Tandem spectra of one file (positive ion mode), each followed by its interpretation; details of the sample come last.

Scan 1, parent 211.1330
large, > 10 %: 69.0707 [C5H9+],81.0706 [C6H9+],83.0863 [C6H11+],95.0861 [C7H11+],107.0860 [C8H11+],109.1016 [C8H13+],123.0807,133.1013,149.1326 [C11H17+],151.0756 [C9H11O2+],151.1118 [C10H15O+],166.1590,179.1067 [C11H15O2+],211.1330 [C12H19O3+ (precursor)].
The ion is C12H19O3+. (p = 1.00). Observed at 8.8 min.

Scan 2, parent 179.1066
large, > 10 %: 81.0706 [C6H9+],91.0548 [C7H7+],93.0705 [C7H9+],95.0861 [C7H11+],105.0703 [C8H9+],107.0859 [C8H11+],109.0651 [C7H9O+],119.0858 [C9H11+],121.1014,133.1013,137.0961 [C9H13O+],151.1118 [C10H15O+],161.0961 [C11H13O+],179.1066 [C11H15O2+ (precursor)].
The ion is C11H15O2+. (p = 1.00). Observed at 8.9 min.

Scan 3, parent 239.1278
large, > 10 %: 59.0501 [C3H7O+],95.0861 [C7H11+],105.0339 [C7H5O+],119.0859 [C9H11+],123.0807,133.1014,137.0961 [C9H13O+],161.0961 [C11H13O+],163.0753 [C10H11O2+],165.0912 [C10H13O2+],179.0707 [C10H11O3+],179.1066 [C11H15O2+],207.1015 [C12H15O3+],239.1281 [C13H19O4+ (precursor)].
Ion C13H19O4+, likely [M+H]+ of C13H18O4; structure open. (p = 0.85). Observed at 8.9 min.

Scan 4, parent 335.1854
large, > 10 %: 81.0706 [C6H9+],95.0861 [C7H11+],119.0858 [C9H11+],123.0806,159.1168 [C12H15+],173.0958 [C12H13O+],187.1120 [C13H15O+],215.1070 [C14H15O2+],229.1226 [C15H17O2+],257.1538 [C17H21O2+],275.1281 [C16H19O4+],275.1643 [C17H23O3+],317.1749 [C19H25O4+],335.1856 [C19H27O5+ (precursor)].
The ion is C19H27O5+. (p = 0.95). Observed at 8.9 min.

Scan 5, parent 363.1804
large, > 10 %: 95.0861 [C7H11+],107.0861 [C8H11+],119.0857 [C9H11+],121.1015,215.1065 [C14H15O2+],229.1226 [C15H17O2+],243.1378 [C16H19O2+],257.1537 [C17H21O2+],271.1332 [C17H19O3+],285.1487 [C18H21O3+],303.1591 [C18H23O4+],331.1541 [C19H23O5+],345.1693,363.1794 [C20H27O6+ (precursor)].
The ion is C20H27O6+. (p = 1.00). Observed at 9.0 min.

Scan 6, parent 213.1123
large, > 10 %: 55.0187 [C3H3O+],93.0705 [C7H9+],97.0290 [C5H5O2+],107.0860 [C8H11+],125.0963 [C8H13O+],135.0805 [C9H11O+],153.0910 [C9H13O2+],163.0754 [C10H11O2+],181.0859 [C10H13O3+],199.0965 [C10H15O4+]. small, ≤ 10 %: 79.0550 [C6H7+],81.0706 [C6H9+],121.1014,154.0946.
Ion C11H17O4+, likely [M+H]+ of C11H16O4; structure open. (p = 0.90). Observed at 9.0 min.

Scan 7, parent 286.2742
large, > 10 %: 58.0661 [C3H8N+],118.0866 [C5H12NO2+],268.2634 [C17H34NO+],286.2742 [C17H36NO2+ (precursor)]. small, ≤ 10 %: 57.0708 [C4H9+],71.0864 [C5H11+],81.0707 [C6H9+],86.0607 [C4H8NO+],100.0762 [C5H10NO+],107.0859 [C8H11+],111.0808 [C7H11O+],227.1070,227.1436,269.2671.
The ion is C17H36NO2+. (p = 1.00). Observed at 9.0 min.

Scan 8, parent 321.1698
large, > 10 %: 95.0862 [C7H11+],107.0860 [C8H11+],119.0858 [C9H11+],123.0807,145.1012 [C11H13+],171.1378 [C10H19O2+],187.1117 [C13H15O+],201.0907 [C13H13O2+],201.1275 [C14H17O+],243.1381 [C16H19O2+],261.1105,261.1482,303.1593 [C18H23O4+],321.1695 [C18H25O5+ (precursor)].
The ion is C18H25O5+. (p = 1.00). Observed at 9.0 min.

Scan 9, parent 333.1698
large, > 10 %: 107.0860 [C8H11+],133.1013,145.1008 [C11H13+],157.1011 [C12H13+],171.1165 [C13H15+],213.0913 [C14H13O2+],213.1273 [C15H17O+],227.1433 [C16H19O+],241.1227 [C16H17O2+],255.1388 [C17H19O2+],273.1490 [C17H21O3+],287.1642 [C18H23O3+],315.1590 [C19H23O4+],333.1700 [C19H25O5+ (precursor)].
The ion is C19H25O5+. (p = 1.00). Observed at 9.0 min.

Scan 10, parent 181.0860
large, > 10 %: 55.0188 [C3H3O+],79.0550 [C6H7+],91.0548 [C7H7+],93.0705 [C7H9+],107.0860 [C8H11+],111.0445 [C6H7O2+],117.0702 [C9H9+],121.1015,123.0807,125.0963 [C8H13O+],135.0805 [C9H11O+],153.0910 [C9H13O2+],163.0753 [C10H11O2+],181.0861 [C10H13O3+ (precursor)].
The ion is C10H13O3+. (p = 1.00). Observed at 9.1 min.

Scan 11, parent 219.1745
large, > 10 %: 203.1432 [C14H19O+],219.1743 [C15H23O+ (precursor)]. small, ≤ 10 %: 119.0859 [C9H11+],131.0857 [C10H11+],133.1014,137.0963 [C9H13O+],145.1013 [C11H13+],159.0806,159.1170 [C12H15+],163.0754,173.0961,173.1327 [C13H17+],179.1067,191.1066.
The ion is C15H23O+. (p = 1.00). Observed at 9.1 min.

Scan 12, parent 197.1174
large, > 10 %: 81.0706 [C6H9+],95.0861 [C7H11+],109.0652 [C7H9O+],109.1016 [C8H13+],113.9641,119.0858 [C9H11+],123.0807,133.1013,137.0598 [C8H9O2+],137.0961 [C9H13O+],151.1118 [C10H15O+],155.1067 [C9H15O2+],179.1067 [C11H15O2+],197.1172 [C11H17O3+ (precursor)].
The ion is C11H17O3+. (p = 1.00). Observed at 9.1 min.

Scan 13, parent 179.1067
large, > 10 %: 81.0706 [C6H9+],91.0548 [C7H7+],93.0705 [C7H9+],105.0704 [C8H9+],107.0860 [C8H11+],109.0652 [C7H9O+],119.0858 [C9H11+],123.0807,133.1013,137.0962 [C9H13O+],151.1118 [C10H15O+],161.0962 [C11H13O+],179.1067 [C11H15O2+ (precursor)]. small, ≤ 10 %: 95.0861 [C7H11+].
The ion is C11H15O2+. (p = 1.00). Observed at 9.1 min.

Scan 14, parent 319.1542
large, > 10 %: 100.1127,219.1743 [C15H23O+],220.1777. small, ≤ 10 %: 301.1434 [C18H21O4+],319.1538 [C18H23O5+ (precursor)].
The ion is C18H23O5+. (p = 0.98). Observed at 9.1 min.

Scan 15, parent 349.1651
large, > 10 %: 95.0862 [C7H11+],107.0861 [C8H11+],119.0860 [C9H11+],121.1014,159.1170 [C12H15+],215.1067 [C14H15O2+],229.1226 [C15H17O2+],243.1388 [C16H19O2+],271.1328 [C17H19O3+],271.1691 [C18H23O2+],289.1442 [C17H21O4+],317.1392 [C18H21O5+],331.1574,349.1648 [C19H25O6+ (precursor)].
The ion is C19H25O6+. (p = 1.00). Observed at 9.1 min.

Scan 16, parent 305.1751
large, > 10 %: 145.1012 [C11H13+],157.1012 [C12H13+],159.1169 [C12H15+],171.1168 [C13H15+],173.0959 [C12H13O+],185.0961 [C13H13O+],199.1118 [C14H15O+],203.1068 [C13H15O2+],245.1161,245.1537 [C16H21O2+],256.2635,259.1698 [C17H23O2+],287.1646 [C18H23O3+],305.1751 [C18H25O4+ (precursor)].
The ion is C18H25O4+. (p = 1.00). Observed at 9.1 min.

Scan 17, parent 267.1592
large, > 10 %: 95.0861 [C7H11+],97.0654 [C6H9O+],109.0653 [C7H9O+],123.0807,151.0754 [C9H11O2+],165.0912 [C10H13O2+],165.1275 [C11H17O+],189.1273 [C13H17O+],193.1224 [C12H17O2+],207.1379 [C13H19O2+],217.1224 [C14H17O2+],235.1328 [C14H19O3+],249.1487 [C15H21O3+],267.1596 [C15H23O4+ (precursor)].
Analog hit: Methyl jasmonate | CCC=CCC1C(=O)CCC1CC(=O)OC | [M+H]+ | delta +42.0106 | +C2H2O. So [M+H]+ of C15H22O4. The scaffold is a hypothesis. Observed at 9.2 min.

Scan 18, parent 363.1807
large, > 10 %: 81.0706 [C6H9+],95.0861 [C7H11+],107.0859 [C8H11+],109.0652 [C7H9O+],119.0859 [C9H11+],123.0806,229.1219,243.1388 [C16H19O2+],285.1484 [C18H21O3+],303.1593 [C18H23O4+],317.1752 [C19H25O4+],331.1539 [C19H23O5+],345.1701 [C20H25O5+],363.1796 [C20H27O6+ (precursor)].
Ion C20H27O6+, likely [M+H]+ of C20H26O6; structure open. (p = 0.84). Observed at 9.2 min.

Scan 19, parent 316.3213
large, > 10 %: 57.0709 [C4H9+],88.0764,106.0867,316.3210 [C19H42NO2+ (precursor)]. small, ≤ 10 %: 70.0660,71.0864 [C5H11+],85.1019 [C6H13+],95.0499,95.0861 [C7H11+],211.1476,257.1204,257.1520,271.1691,299.1638.
The ion is C19H42NO2+. (p = 1.00). Observed at 9.2 min.

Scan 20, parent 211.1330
large, > 10 %: 81.0706 [C6H9+],91.0548 [C7H7+],95.0497 [C6H7O+],97.0654 [C6H9O+],105.0704 [C8H9+],107.0860 [C8H11+],109.0652 [C7H9O+],133.1013,137.0961 [C9H13O+],147.1169 [C11H15+],151.1118 [C10H15O+],179.1066 [C11H15O2+],193.1223 [C12H17O2+],211.1320 [C12H19O3+ (precursor)].
C12H19O3+ fits the precursor and fragments; [M+H]+ of C12H18O3. Structure not assigned. Observed at 9.2 min.

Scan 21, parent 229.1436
large, > 10 %: 81.0706 [C6H9+],95.0861 [C7H11+],105.0704 [C8H9+],109.0652 [C7H9O+],109.1017 [C8H13+],119.0859 [C9H11+],133.1013,137.0598,151.1118 [C10H15O+],161.0961 [C11H13O+],179.1067 [C11H15O2+],183.1166,211.1328 [C12H19O3+],215.1278 [C11H19O4+].
Ion C12H21O4+, likely [M+H]+ of C12H20O4; structure open. (p = 0.95). Observed at 9.2 min.

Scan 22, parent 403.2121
large, > 10 %: 81.0707 [C6H9+],93.0706 [C7H9+],95.0861 [C7H11+],99.0446 [C5H7O2+],107.0861 [C8H11+],109.0650 [C7H9O+],109.1014 [C8H13+],112.1125,119.0859 [C9H11+],121.1013,123.0807,133.1012,135.0805 [C9H11O+],385.2052.
The ion is C23H31O6+. (p = 0.99). Observed at 9.2 min.

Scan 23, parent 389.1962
large, > 10 %: 81.0705 [C6H9+],83.0498 [C5H7O+],93.0706 [C7H9+],95.0863 [C7H11+],105.0703 [C8H9+],107.0859 [C8H11+],109.0652 [C7H9O+],119.0859 [C9H11+],121.1012,133.1011,159.1169 [C12H15+],283.1695 [C19H23O2+],311.1632,389.1962 [C22H29O6+ (precursor)].
The ion is C22H29O6+. (p = 1.00). Observed at 9.2 min.

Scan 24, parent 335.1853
large, > 10 %: 107.0860 [C8H11+],109.0652 [C7H9O+],109.1015 [C8H13+],121.1013,123.0806,133.1012,173.0962 [C12H13O+],215.1069 [C14H15O2+],229.1225 [C15H17O2+],257.1540 [C17H21O2+],275.1645 [C17H23O3+],303.1597 [C18H23O4+],317.1754 [C19H25O4+],335.1853 [C19H27O5+ (precursor)].
The ion is C19H27O5+. (p = 1.00). Observed at 9.2 min.

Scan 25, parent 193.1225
large, > 10 %: 91.0548 [C7H7+],93.0704 [C7H9+],95.0497 [C6H7O+],105.0703 [C8H9+],107.0859 [C8H11+],109.0651 [C7H9O+],119.0858 [C9H11+],133.1012,135.0804 [C9H11O+],147.1168 [C11H15+],151.1117 [C10H15O+],165.1273 [C11H17O+],175.1117 [C12H15O+],193.1220 [C12H17O2+ (precursor)].
The ion is C12H17O2+. (p = 1.00). Observed at 9.2 min.

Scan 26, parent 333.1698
large, > 10 %: 81.0706 [C6H9+],95.0861 [C7H11+],107.0860 [C8H11+],119.0858 [C9H11+],137.0598 [C8H9O2+],145.1012 [C11H13+],171.1167 [C13H15+],187.1118 [C13H15O+],213.1276 [C15H17O+],255.1384 [C17H19O2+],273.1489 [C17H21O3+],301.1441 [C18H21O4+],315.1590 [C19H23O4+],333.1698 [C19H25O5+ (precursor)].
The ion is C19H25O5+. (p = 1.00). Observed at 9.2 min.

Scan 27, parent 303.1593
large, > 10 %: 57.0708 [C4H9+],71.0864 [C5H11+],81.0706 [C6H9+],95.0862 [C7H11+],102.0555,107.0860 [C8H11+],116.0710,119.0857 [C9H11+],229.1208,243.1006,243.1378 [C16H19O2+],257.1536 [C17H21O2+],285.1486 [C18H21O3+],303.1599 [C18H23O4+ (precursor)].
The ion is C18H23O4+. (p = 0.97). Observed at 9.2 min.

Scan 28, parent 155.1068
large, > 10 %: 67.0551 [C5H7+],90.9483,95.0861 [C7H11+],109.1016 [C8H13+],113.9640,131.9743,155.1065 [C9H15O2+ (precursor)]. small, ≤ 10 %: 72.9379,81.0706 [C6H9+],97.0653 [C6H9O+],108.9586,110.1048,113.0964 [C7H13O+],137.0960 [C9H13O+].
The ion is C9H15O2+. (p = 1.00). Observed at 9.3 min.

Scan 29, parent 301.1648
large, > 10 %: 58.0661,59.0501 [C3H7O+],81.0342 [C5H5O+],83.0499 [C5H7O+],87.0447 [C4H7O2+],104.0710,107.0859 [C8H11+],109.0288 [C6H5O2+],111.0445 [C6H7O2+],139.0753 [C8H11O2+],167.0705 [C9H11O3+],171.1164 [C13H15+],185.0810 [C9H13O4+],241.1220.
Ion C15H25O6+, likely [M+H]+ of C15H24O6; structure open. (p = 0.92). Observed at 9.3 min.

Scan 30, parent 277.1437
large, > 10 %: 95.0861 [C7H11+],111.0444 [C6H7O2+],121.1014,149.0961 [C10H13O+],157.1013 [C12H13+],171.1169 [C13H15+],199.1117 [C14H15O+],203.1068 [C13H15O2+],217.0860 [C13H13O3+],217.1222 [C14H17O2+],231.1376,245.1168,259.1332 [C16H19O3+],277.1440 [C16H21O4+ (precursor)].
The ion is C16H21O4+. (p = 1.00). Observed at 9.3 min.

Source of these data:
Source given for the study: environmental samples
Preparation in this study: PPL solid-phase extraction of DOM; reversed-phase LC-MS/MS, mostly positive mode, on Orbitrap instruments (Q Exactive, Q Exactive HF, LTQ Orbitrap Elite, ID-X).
Method: laboratory 12
Extract: PPL solid-phase extraction
Material: algae extract 15% in marine DOM
Project: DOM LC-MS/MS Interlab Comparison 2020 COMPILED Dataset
